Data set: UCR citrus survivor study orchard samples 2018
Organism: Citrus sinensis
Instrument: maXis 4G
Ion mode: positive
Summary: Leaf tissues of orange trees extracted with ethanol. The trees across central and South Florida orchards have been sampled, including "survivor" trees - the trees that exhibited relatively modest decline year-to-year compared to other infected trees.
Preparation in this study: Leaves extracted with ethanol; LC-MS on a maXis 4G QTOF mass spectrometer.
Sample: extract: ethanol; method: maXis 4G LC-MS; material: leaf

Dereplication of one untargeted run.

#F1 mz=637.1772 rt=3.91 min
637.1851 : 8.5, 635.2623 : 6.6, 390.1267 : 24.3, 389.1237 : 100.0 = C20H21O8+, 383.6797 : 7.9, 376.1468 : 5.0, 374.0950 : 5.6, 373.0855 : 5.9, 359.0762 : 7.7 = C18H15O8+, 357.0946 : 4.5, 356.0877 : 7.2, 331.0805 : 19.4 = C17H15O7+, 328.0937 : 4.2, 315.0788 : 4.8, 313.0691 : 9.6, 301.0738 : 4.7, 207.0652 : 15.5 = C11H11O4+, 177.0581 : 5.4
Result: C29H33O16+; most likely C29H32O16 as [M+H]+. No structure assigned. Confidence 0.95.

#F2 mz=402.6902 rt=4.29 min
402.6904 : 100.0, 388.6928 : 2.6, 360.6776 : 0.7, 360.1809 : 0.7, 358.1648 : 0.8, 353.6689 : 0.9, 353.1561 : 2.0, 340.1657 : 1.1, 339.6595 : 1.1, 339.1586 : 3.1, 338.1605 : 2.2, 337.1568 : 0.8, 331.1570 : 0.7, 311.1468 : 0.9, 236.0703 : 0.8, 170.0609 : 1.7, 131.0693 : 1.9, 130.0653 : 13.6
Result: Unknown.

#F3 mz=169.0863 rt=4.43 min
157.0490 : 9.4, 150.0902 : 15.1, 142.0784 : 5.5, 141.0912 : 48.7 = C8H13O2+ loss of CO, 141.0163 : 4.4, 115.0511 : 5.5, 110.0705 : 5.0, 109.0645 : 100.0 = C7H9O+ loss of C2H4O2, 93.0678 : 4.7, 85.9630 : 4.4, 85.0662 : 9.7, 81.0698 : 96.8 = C6H9+ loss of C3H4O3, 79.0534 : 11.2 = C6H7+ loss of C3H6O3
Result: The ion is C9H13O3+. Confidence 1.00.

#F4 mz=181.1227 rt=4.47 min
181.1235 : 100.0 = C11H17O2+ (precursor), 163.1118 : 24.2 = C11H15O+ loss of H2O, 153.1254 : 13.5, 145.1035 : 14.9, 135.1187 : 10.6, 135.0809 : 7.7 = C9H11O+ loss of C2H6O, 130.0800 : 5.6, 129.0440 : 5.1, 127.0731 : 5.8, 125.0602 : 12.7 = C7H9O2+ loss of C4H8, 124.0258 : 5.7, 121.0654 : 6.5 = C8H9O+ loss of C3H8O, 111.0448 : 65.1 = C6H7O2+ loss of C5H10, 107.0856 : 23.3 = C8H11+ loss of C3H6O2, 105.0653 : 4.8, 97.9911 : 20.2, 95.0871 : 6.5, 93.0706 : 4.6 = C7H9+ loss of C4H8O2
Result: C11H17O2+; most likely C11H16O2 as [M+H]+. No structure assigned. Confidence 0.91.

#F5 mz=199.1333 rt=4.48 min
199.1358 : 10.4, 181.1222 : 100.0 = C11H17O2+ loss of H2O, 173.0794 : 6.2, 169.0874 : 20.7, 163.1105 : 18.2, 155.0721 : 25.1, 153.1257 : 10.8, 148.0880 : 5.6, 145.1013 : 10.2 = C11H13+ loss of 3 H2O, 141.0923 : 15.0, 135.1162 : 8.3 = C10H15+ loss of CH2O2 + H2O, 127.0756 : 20.2 = C7H11O2+ loss of C4H8O, 125.0592 : 14.8 = C7H9O2+ loss of C4H10O, 123.0451 : 15.9, 111.0440 : 57.8 = C6H7O2+ loss of C5H12O, 109.0647 : 6.6 = C7H9O+ loss of C4H10O2, 95.0500 : 8.2 = C6H7O+, 93.0699 : 5.7 = C7H9+
Result: C11H19O3+; most likely C11H18O3 as [M+H]+. No structure assigned. Confidence 0.97.

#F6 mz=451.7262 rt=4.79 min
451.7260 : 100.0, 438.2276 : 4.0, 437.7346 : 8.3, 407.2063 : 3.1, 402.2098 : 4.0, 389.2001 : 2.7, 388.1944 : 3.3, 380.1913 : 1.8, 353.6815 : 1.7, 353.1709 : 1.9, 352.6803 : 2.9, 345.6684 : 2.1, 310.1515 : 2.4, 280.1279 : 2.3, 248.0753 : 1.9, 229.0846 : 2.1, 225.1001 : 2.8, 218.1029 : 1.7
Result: Unassigned.

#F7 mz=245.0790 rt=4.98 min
245.0792 : 100.0 = C12H14NaO4+ (precursor), 230.0551 : 1.6, 229.0876 : 6.2, 229.0553 : 1.7, 227.0764 : 1.7, 226.2178 : 1.9, 214.0567 : 2.2, 213.0899 : 3.4, 210.0732 : 1.8, 203.0115 : 1.6, 190.0594 : 4.0, 189.0550 : 26.3 = C11H9O3+ loss of CH5NaO, 187.0416 : 2.2, 186.0518 : 1.9, 132.0545 : 3.9, 131.0488 : 6.9 = C9H7O+, 114.0017 : 1.7, 113.0605 : 1.6 = C6H9O2+
Result: The ion is C12H14NaO4+. Confidence 0.91.

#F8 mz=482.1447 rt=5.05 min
482.1446 : 100.0 = C25H24NO9+ (precursor), 466.1372 : 1.8, 465.1381 : 5.9, 464.1336 : 22.2 = C25H22NO8+ loss of H2O, 449.1124 : 2.1, 275.0712 : 2.0, 274.0688 : 8.9 = C11H14O8+•, 273.0611 : 19.1, 272.0552 : 57.2 = C14H10NO5+, 270.0780 : 1.6, 253.1401 : 2.3, 251.0659 : 3.7, 245.0639 : 5.8, 244.0603 : 41.4 = C13H10NO4+, 229.0394 : 3.4, 202.0503 : 2.1, 201.0435 : 5.2, 177.0544 : 2.4 = C10H9O3+
Result: C25H24NO9+; most likely C25H23NO9 as [M+H]+. No structure assigned. Confidence 0.94.

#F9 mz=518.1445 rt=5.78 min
518.1461 : 11.7 = C28H24NO9+ (precursor), 515.2961 : 2.1, 483.1813 : 2.8, 395.1812 : 2.5, 385.1768 : 2.5, 295.1408 : 2.2, 275.0726 : 11.6, 274.0715 : 100.0 = C14H12NO5+, 273.0656 : 13.6, 263.1234 : 2.2, 260.1035 : 3.8, 259.0987 : 10.1 = C18H13NO+•, 257.0630 : 2.1, 244.0596 : 2.5, 231.0551 : 7.5, 217.0764 : 2.1, 213.0387 : 2.1, 169.0867 : 2.1
Result: The ion is C28H24NO9+. Confidence 0.98.

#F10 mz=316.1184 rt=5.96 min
316.1186 : 100.0 = C17H18NO5+ (precursor), 301.0951 : 7.7, 288.0760 : 2.0, 287.0744 : 12.6, 286.0712 : 89.8 = C15H12NO5+ loss of C2H6, 285.0614 : 2.1, 284.0555 : 9.8, 272.0910 : 8.7, 258.0768 : 13.1 = C14H12NO4+ loss of C3H6O, 243.0519 : 4.3, 215.0584 : 5.2
Result: C17H18NO5+; most likely C17H17NO5 as [M+H]+. No structure assigned. Confidence 0.98.

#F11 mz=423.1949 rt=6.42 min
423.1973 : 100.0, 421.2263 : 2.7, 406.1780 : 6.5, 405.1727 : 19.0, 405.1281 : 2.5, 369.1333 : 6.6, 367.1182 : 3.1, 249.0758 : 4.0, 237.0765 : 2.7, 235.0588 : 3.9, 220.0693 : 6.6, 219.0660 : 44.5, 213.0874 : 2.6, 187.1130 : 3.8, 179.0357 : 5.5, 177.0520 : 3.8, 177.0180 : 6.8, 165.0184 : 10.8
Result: Unassigned.

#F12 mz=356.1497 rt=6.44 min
356.1501 : 100.0 = C20H22NO5+ (precursor), 341.1240 : 2.9, 327.1053 : 2.3, 326.1020 : 16.8 = C18H16NO5+ loss of C2H6, 311.0800 : 2.9, 310.1062 : 4.6, 308.0906 : 3.4, 300.0866 : 7.5 = C16H14NO5+ loss of C4H8, 299.0762 : 4.8, 298.0716 : 13.9 = C16H12NO5+ loss of C4H10, 286.0722 : 9.6 = C15H12NO5+ loss of C5H10, 285.0587 : 2.8, 284.0567 : 5.2 = C15H10NO5+ loss of C5H12, 272.0563 : 12.7 = C14H10NO5+ loss of C6H12, 258.0753 : 2.0, 257.0667 : 3.5, 256.0627 : 2.3, 244.0609 : 2.5 = C13H10NO4+
Result: C20H22NO5+; most likely C20H21NO5 as [M+H]+. No structure assigned. Confidence 0.96.

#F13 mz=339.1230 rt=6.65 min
339.1237 : 100.0 = C20H19O5+ (precursor), 220.0690 : 8.1, 219.0654 : 75.7 = C12H11O4+, 177.0535 : 2.2, 177.0181 : 5.1 = C9H5O4+
Result: C20H19O5+; most likely C20H18O5 as [M+H]+. No structure assigned. Confidence 0.99.
Candidates for C20H18O5 [M+H]+, with the chance of each: CC1(C)C=Cc2c(cc(O)c(C(=O)C=Cc3ccc(O)cc3)c2O)O1 8%; CC1(C)C=Cc2c(cc(O)c3c2OC(c2ccc(O)cc2)CC3=O)O1 4%; other 88%

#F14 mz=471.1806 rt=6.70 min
471.1806 : 94.5 = C29H27O6+ (precursor), 349.0703 : 18.9 = C20H13O6+, 297.1476 : 29.3, 283.1329 : 14.5 = C18H19O3+, 269.1204 : 33.2, 255.1037 : 8.9, 241.0856 : 9.4 = C15H13O3+, 229.0859 : 7.4 = C14H13O3+, 215.0710 : 10.3 = C13H11O3+, 204.0756 : 9.2, 203.0711 : 42.9 = C12H11O3+, 201.0536 : 5.4, 199.0376 : 5.4, 190.0592 : 14.6, 189.0553 : 100.0 = C11H9O3+, 176.0411 : 5.7, 175.0380 : 51.6, 131.0484 : 20.5 = C9H7O+
Result: C29H27O6+; most likely C29H26O6 as [M+H]+. No structure assigned. Likely class: Coumarins and derivatives. Confidence 0.92.

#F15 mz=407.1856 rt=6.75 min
407.1865 : 100.0 = C25H27O5+ (precursor), 405.1693 : 12.5, 353.1270 : 2.2, 352.1272 : 9.7, 351.1238 : 37.6 = C21H19O5+ loss of C4H8, 349.1100 : 2.9, 336.1001 : 3.3, 335.0942 : 4.7, 333.1133 : 2.3 = C21H17O4+ loss of C4H10O, 321.0759 : 4.9 = C19H13O5+ loss of C6H14, 310.0761 : 2.6, 309.0739 : 9.1, 296.0691 : 9.3 = C17H12O5+•, 269.0770 : 2.3, 268.0727 : 5.3 = C16H12O4+•, 199.1108 : 2.0, 179.0321 : 2.0, 153.0193 : 2.4 = C7H5O4+
Result: C25H27O5+; most likely C25H26O5 as [M+H]+. No structure assigned. Likely class: Flavonoids. Confidence 0.93.

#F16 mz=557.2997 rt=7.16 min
539.2893 : 3.8, 332.2827 : 5.8, 331.2868 : 30.7, 314.2788 : 11.7, 313.2748 : 100.0 = C19H37O3+, 272.0540 : 3.3, 257.2485 : 3.4, 240.2444 : 5.7, 239.2374 : 42.2 = C16H31O+, 221.2307 : 5.4, 123.1185 : 3.3, 113.1331 : 3.4, 109.0994 : 6.0, 97.1018 : 5.6 = C7H13+, 95.0870 : 3.3, 85.1007 : 11.4 = C6H13+, 83.0865 : 3.4, 81.0713 : 4.3
Result: C25H49O11S+; most likely C25H48O11S as [M+H]+. No structure assigned. Likely class: Glycerolipids. Confidence 0.96.

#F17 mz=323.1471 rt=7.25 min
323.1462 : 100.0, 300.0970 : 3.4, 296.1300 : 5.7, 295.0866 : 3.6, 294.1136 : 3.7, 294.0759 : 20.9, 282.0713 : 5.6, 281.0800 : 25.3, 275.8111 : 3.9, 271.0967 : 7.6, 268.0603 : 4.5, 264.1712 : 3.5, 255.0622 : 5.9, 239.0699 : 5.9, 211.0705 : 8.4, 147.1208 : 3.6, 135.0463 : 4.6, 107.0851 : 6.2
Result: Unassigned.

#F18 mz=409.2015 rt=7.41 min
409.2024 : 64.9 = C25H29O5+ (precursor), 407.2643 : 4.6, 354.1417 : 13.0, 353.1396 : 88.0 = C21H21O5+ loss of C4H8, 221.0839 : 4.3, 219.0668 : 4.0, 193.0496 : 5.6 = C10H9O4+, 189.1293 : 6.7, 183.0300 : 7.9 = C8H7O5+, 167.0330 : 3.1, 166.0218 : 10.7, 165.0183 : 100.0 = C8H5O4+, 161.0959 : 2.2, 133.0654 : 3.5, 123.0077 : 2.9
Result: C25H29O5+; most likely C25H28O5 as [M+H]+. No structure assigned. Confidence 0.96.
Candidates for C25H28O5 [M+H]+, with the chance of each: CC(C)=CCc1cc(C2COc3cc(O)c(CC=C(C)C)c(O)c3C2=O)ccc1O 15%; Euchrenone a16, CC(C)=CCc1c(O)cc(O)c2c1OC(c1ccc3c(c1)CCC(C)(C)O3)CC2=O 7%; Euchrestaflavanone A, CC(C)=CCc1cc(C2CC(=O)c3c(O)cc(O)c(CC=C(C)C)c3O2)ccc1O 7%; other 71%

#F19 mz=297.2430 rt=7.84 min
280.2367 : 30.2, 279.2326 : 100.0 = C18H31O2+ loss of H2O, 261.2220 : 7.9 = C18H29O+ loss of 2 H2O, 251.2368 : 12.0 = C17H31O+ loss of CH2O2, 209.1540 : 10.8 = C13H21O2+ loss of C5H12O, 181.1205 : 8.2, 175.0408 : 13.0, 167.1420 : 9.7, 167.1080 : 9.2, 163.1517 : 9.5, 135.1181 : 12.0, 125.0955 : 30.3 = C8H13O+, 123.1190 : 7.8, 121.0999 : 13.0, 119.0850 : 8.2 = C9H11+, 109.1009 : 27.3 = C8H13+, 95.0853 : 29.7 = C7H11+, 81.0699 : 12.7 = C6H9+
Result: The ion is C18H33O3+. Confidence 1.00.

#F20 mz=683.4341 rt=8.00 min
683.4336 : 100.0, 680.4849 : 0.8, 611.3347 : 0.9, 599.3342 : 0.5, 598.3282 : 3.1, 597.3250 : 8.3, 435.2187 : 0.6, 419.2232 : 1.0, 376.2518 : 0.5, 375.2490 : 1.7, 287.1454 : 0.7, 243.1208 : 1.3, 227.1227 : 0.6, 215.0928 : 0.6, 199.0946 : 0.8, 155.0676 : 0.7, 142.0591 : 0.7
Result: Unassigned.

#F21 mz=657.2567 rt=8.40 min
657.2576 : 100.0 = C35H37N4O9+ (precursor), 654.4264 : 10.6, 599.2348 : 21.0, 598.2364 : 51.9, 597.2347 : 91.4 = C33H33N4O7+ loss of C2H4O2, 570.2515 : 8.3 = C34H36NO7+ loss of CHN3O2, 569.2422 : 26.6, 496.1691 : 9.3, 481.1490 : 19.0 = C26H25O9+, 469.1831 : 21.6, 468.1750 : 12.6, 467.1714 : 27.1, 454.1575 : 11.8 = C32H22O3+•, 453.1526 : 11.7 = C23H23N3O7+•, 442.1888 : 8.6, 441.1915 : 30.9, 439.1389 : 14.1 = C24H23O8+, 426.1642 : 9.2 = C19H26N2O9+•
Result: The ion is C35H37N4O9+. Confidence 0.90.

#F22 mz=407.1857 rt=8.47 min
407.1860 : 100.0 = C25H27O5+ (precursor), 352.1264 : 1.8, 351.1236 : 9.0 = C21H19O5+ loss of C4H8, 333.1131 : 3.7 = C21H17O4+ loss of C4H10O, 220.0688 : 8.1, 219.0656 : 68.6 = C12H11O4+, 201.0558 : 1.7, 179.0341 : 2.0, 177.0547 : 3.5 = C10H9O3+, 177.0180 : 6.2 = C9H5O4+, 173.0607 : 1.5, 165.0184 : 2.3, 153.0195 : 4.0
Result: C25H27O5+; most likely C25H26O5 as [M+H]+. No structure assigned. Confidence 0.97.
Candidates for C25H26O5 [M+H]+, with the chance of each: CC(C)=CCc1cccc(C2CC(=O)c3c(O)cc4c(c3O2)C=CC(C)(C)O4)c1O 8%; CC(C)=CCc1cc(C2CC(=O)c3c(O)cc4c(c3O2)C=CC(C)(C)O4)ccc1O 5%; other 87%

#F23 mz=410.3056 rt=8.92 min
410.3064 : 72.5 = C27H40NO2+ (precursor), 276.1957 : 5.0 = C17H26NO2+, 262.1813 : 4.6 = C16H24NO2+, 259.2071 : 5.6, 234.1498 : 7.3 = C14H20NO2+, 220.1327 : 11.6 = C13H18NO2+, 175.1487 : 9.2 = C13H19+, 161.1278 : 3.7, 153.1052 : 5.5, 152.1078 : 63.3 = C9H14NO+, 150.0911 : 8.7 = C9H12NO+, 149.1337 : 7.6, 135.1167 : 6.0 = C10H15+, 133.0997 : 5.7, 122.0689 : 3.9, 121.1009 : 10.4 = C9H13+, 121.0651 : 100.0 = C8H9O+, 93.0700 : 9.9 = C7H9+
Result: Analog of FA 18:4 amide of tyramine; mass difference +14.0157, +CH2. So [M+H]+ of C27H39NO2. Suggests one more CH2 (methylated form or homolog). Treat the relationship as a lead only.

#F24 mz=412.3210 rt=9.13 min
412.3223 : 90.2 = C27H42NO2+ (precursor), 410.3050 : 21.1, 304.2295 : 6.1, 276.1933 : 6.3, 248.1650 : 6.2 = C15H22NO2+, 231.2084 : 4.2, 159.1181 : 9.4, 153.1130 : 5.7, 152.1075 : 56.3 = C9H14NO+, 150.0977 : 8.9, 147.1169 : 5.9 = C11H15+, 133.1009 : 4.3 = C10H13+, 123.1192 : 7.8, 122.0659 : 5.5, 121.0652 : 100.0 = C8H9O+, 94.0736 : 5.1, 93.0711 : 4.1, 81.0695 : 4.1 = C6H9+
Result: The ion is C27H42NO2+. Confidence 1.00.

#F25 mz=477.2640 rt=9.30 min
477.2690 : 9.8 = C30H37O5+ (precursor), 475.3369 : 5.2, 423.2072 : 4.5, 422.2049 : 27.4, 421.2017 : 100.0 = C26H29O5+ loss of C4H8, 366.1453 : 5.8, 365.1389 : 45.9 = C22H21O5+, 251.0713 : 7.2 = C16H11O3+, 250.1593 : 4.6, 234.0834 : 8.4, 233.0808 : 42.4 = C13H13O4+, 195.0280 : 13.8, 189.1301 : 17.8, 179.0352 : 5.8, 178.0221 : 7.5, 177.0188 : 68.7 = C9H5O4+, 133.0645 : 6.5 = C9H9O+, 105.0726 : 3.5
Result: C30H37O5+; most likely C30H36O5 as [M+H]+. No structure assigned. Confidence 0.96.
Candidates for C30H36O5 [M+H]+, with the chance of each: CC(C)=CCc1cc(C2CC(=O)c3c(O)c(CC=C(C)C)c(O)c(CC=C(C)C)c3O2)ccc1O 44%; CC(C)=CCc1ccc(C2CC(=O)c3c(O)c(CC=C(C)C)c(O)c(CC=C(C)C)c3O2)cc1O 3%; other 53%

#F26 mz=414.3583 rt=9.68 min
414.3587 : 32.1 = C24H48NO4+ (precursor), 397.3499 : 11.2, 396.3486 : 40.5 = C24H46NO3+ loss of H2O, 311.2987 : 2.0, 294.2867 : 4.3, 293.2857 : 17.6, 275.2754 : 2.3, 125.1325 : 4.5 = C9H17+, 112.1209 : 2.1, 111.1169 : 6.9 = C8H15+, 105.0746 : 5.5, 104.0706 : 100.0 = C4H10NO2+, 102.0555 : 6.7 = C4H8NO2+, 97.1017 : 12.6 = C7H13+, 83.0845 : 7.0
Result: The ion is C24H48NO4+. Confidence 1.00.

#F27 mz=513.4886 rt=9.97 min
511.3688 : 19.5, 511.3447 : 14.3, 475.3175 : 9.4, 258.2531 : 9.8, 257.2473 : 79.8 = C16H33O2+, 240.2322 : 7.9, 239.2379 : 100.0 = C16H31O+, 221.2301 : 8.4, 138.1356 : 6.9, 125.1345 : 9.5, 123.1159 : 7.5, 111.1158 : 6.8, 109.1020 : 11.6 = C8H13+, 97.0999 : 12.1, 95.0864 : 11.6 = C7H11+, 85.1039 : 7.5, 83.0845 : 7.3, 81.0681 : 13.0
Result: The ion is C32H65O4+. Confidence 0.98.

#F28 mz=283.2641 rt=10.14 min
265.2532 : 100.0 = C18H33O+ loss of H2O, 248.2446 : 22.4, 247.2419 : 53.0 = C18H31+ loss of 2 H2O, 167.1449 : 24.1, 163.1456 : 62.7, 153.1311 : 26.4, 149.1329 : 67.7 = C11H17+, 135.1165 : 53.0 = C10H15+, 125.0955 : 43.3 = C8H13O+, 121.1034 : 54.0, 111.1153 : 28.1, 111.0802 : 23.4 = C7H11O+, 107.0840 : 24.9, 97.1013 : 65.2 = C7H13+, 97.0642 : 24.9 = C6H9O+, 95.0884 : 30.8, 85.1008 : 43.8 = C6H13+, 83.0860 : 43.5 = C6H11+
Result: The ion is C18H35O2+. Confidence 1.00.

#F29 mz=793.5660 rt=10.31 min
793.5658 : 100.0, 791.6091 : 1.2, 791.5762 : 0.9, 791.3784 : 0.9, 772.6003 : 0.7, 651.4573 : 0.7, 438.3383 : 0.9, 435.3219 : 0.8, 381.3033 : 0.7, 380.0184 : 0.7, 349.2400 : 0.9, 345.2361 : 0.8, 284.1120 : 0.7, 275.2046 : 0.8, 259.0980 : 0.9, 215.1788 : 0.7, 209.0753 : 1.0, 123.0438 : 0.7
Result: Not annotated.
